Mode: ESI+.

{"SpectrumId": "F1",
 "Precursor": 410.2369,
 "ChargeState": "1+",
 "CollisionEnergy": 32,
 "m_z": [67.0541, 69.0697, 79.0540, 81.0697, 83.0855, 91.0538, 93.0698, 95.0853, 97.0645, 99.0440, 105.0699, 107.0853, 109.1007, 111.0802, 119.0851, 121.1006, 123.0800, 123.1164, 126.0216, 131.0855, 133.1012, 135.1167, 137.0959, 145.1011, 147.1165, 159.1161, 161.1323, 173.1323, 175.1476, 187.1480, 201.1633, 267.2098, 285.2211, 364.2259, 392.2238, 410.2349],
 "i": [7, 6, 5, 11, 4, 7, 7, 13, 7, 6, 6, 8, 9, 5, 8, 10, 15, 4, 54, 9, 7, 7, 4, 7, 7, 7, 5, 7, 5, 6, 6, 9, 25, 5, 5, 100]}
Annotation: [M+H]+ of C22H35NO4S. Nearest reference: FA 20:5 amide of taurine; the fit is partial. Compound class: N-acyl amide. tR 3.1 min.

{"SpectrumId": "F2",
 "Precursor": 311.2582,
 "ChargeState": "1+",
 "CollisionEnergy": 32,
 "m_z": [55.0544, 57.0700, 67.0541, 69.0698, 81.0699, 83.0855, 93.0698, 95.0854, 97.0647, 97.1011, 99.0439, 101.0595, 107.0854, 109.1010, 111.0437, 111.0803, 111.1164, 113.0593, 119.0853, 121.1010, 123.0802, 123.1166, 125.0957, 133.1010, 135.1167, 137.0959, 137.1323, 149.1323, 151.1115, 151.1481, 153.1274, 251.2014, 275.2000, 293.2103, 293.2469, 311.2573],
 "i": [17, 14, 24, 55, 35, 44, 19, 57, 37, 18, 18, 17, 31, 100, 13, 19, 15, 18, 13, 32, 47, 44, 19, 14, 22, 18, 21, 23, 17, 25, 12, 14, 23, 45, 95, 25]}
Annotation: Ion formula C19H35O3+; adduct and structure open. Confidence 1.00. tR 3.2 min.

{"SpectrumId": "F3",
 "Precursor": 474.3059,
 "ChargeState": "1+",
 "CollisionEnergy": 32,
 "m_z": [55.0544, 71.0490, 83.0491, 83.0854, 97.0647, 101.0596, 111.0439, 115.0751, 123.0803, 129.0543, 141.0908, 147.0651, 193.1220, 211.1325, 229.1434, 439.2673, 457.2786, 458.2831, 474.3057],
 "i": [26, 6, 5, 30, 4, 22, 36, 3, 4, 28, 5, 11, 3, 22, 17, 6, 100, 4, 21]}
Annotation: Ion C24H44NO8+, likely [M+NH4]+ of C24H40O8; structure open. Confidence 0.97. tR 3.3 min.
Chance of each structure for C24H40O8 [M+NH4]+: 20% O=C1CCCCC(=O)OCCCCCCOC(=O)CCCCC(=O)OCCCCCCO1 (in silico); 80% something else

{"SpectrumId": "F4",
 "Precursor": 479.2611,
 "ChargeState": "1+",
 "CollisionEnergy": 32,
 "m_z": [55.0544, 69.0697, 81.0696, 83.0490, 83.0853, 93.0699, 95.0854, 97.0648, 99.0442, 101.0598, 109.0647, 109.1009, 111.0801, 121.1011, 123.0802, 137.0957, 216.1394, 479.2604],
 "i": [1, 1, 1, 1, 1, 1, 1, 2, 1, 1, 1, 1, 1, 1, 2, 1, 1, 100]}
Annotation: Ion C24H40NaO8+, likely [M+Na]+ of C24H40O8; structure open. This ion alone may not settle the call. Confidence 0.91. tR 3.3 min.

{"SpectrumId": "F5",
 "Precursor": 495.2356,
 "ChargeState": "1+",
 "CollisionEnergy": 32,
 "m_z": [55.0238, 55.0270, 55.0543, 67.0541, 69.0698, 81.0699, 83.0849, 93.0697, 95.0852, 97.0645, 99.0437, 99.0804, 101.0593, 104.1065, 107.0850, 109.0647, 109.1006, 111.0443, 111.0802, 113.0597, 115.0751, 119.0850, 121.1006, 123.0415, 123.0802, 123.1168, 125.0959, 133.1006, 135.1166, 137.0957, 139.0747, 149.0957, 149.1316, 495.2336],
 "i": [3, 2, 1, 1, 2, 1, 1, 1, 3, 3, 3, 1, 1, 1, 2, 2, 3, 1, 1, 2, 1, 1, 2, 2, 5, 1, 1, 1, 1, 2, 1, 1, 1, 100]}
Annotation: Ion C24H40KO8+, likely [M+K]+ of C24H40O8; structure open. This ion alone may not settle the call. Confidence 0.91. tR 3.3 min.

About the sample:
Organism: Mus musculus
Acquired on: Thermo Q Exactive HF hybrid Orbitrap
Material: liver
Medium: standard chow diet
Title: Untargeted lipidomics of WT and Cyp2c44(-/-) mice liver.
